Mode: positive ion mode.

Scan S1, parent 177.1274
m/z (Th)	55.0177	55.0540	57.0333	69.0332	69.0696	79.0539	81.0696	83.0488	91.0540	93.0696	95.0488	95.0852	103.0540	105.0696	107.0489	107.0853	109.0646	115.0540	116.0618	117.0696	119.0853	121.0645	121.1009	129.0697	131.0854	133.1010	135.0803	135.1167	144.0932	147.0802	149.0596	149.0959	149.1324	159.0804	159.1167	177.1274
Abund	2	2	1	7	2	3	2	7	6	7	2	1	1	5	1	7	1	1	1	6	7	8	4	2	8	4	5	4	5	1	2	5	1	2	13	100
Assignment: The ion is C12H17O+. Class: Organooxygen compounds. Elutes at 7.7 min.
Assigned peaks: m/z 55.0177 C3H3O+; m/z 55.0540 C4H7+; m/z 57.0333 C3H5O+; m/z 69.0332 C4H5O+; m/z 69.0696 C5H9+; m/z 79.0539 C6H7+; m/z 81.0696 C6H9+; m/z 83.0488 C5H7O+; m/z 91.0540 C7H7+; m/z 93.0696 C7H9+; m/z 95.0488 C6H7O+; m/z 95.0852 C7H11+; m/z 103.0540 C8H7+; m/z 105.0696 C8H9+; m/z 107.0489 C7H7O+; m/z 107.0853 C8H11+; m/z 109.0646 C7H9O+; m/z 115.0540 C9H7+; m/z 117.0696 C9H9+; m/z 119.0853 C9H11+; m/z 121.0645 C8H9O+; m/z 121.1009 C9H13+; m/z 129.0697 C10H9+; m/z 131.0854 C10H11+; m/z 133.1010 C10H13+; m/z 135.0803 C9H11O+; m/z 135.1167 C10H15+; m/z 144.0932 C11H12+•; m/z 147.0802 C10H11O+; m/z 149.0959 C10H13O+; m/z 149.1324 C11H17+; m/z 159.1167 C12H15+; m/z 177.1274 C12H17O+ (precursor)

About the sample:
Mass spectrometer: Orbitrap Fusion Lumos
Method: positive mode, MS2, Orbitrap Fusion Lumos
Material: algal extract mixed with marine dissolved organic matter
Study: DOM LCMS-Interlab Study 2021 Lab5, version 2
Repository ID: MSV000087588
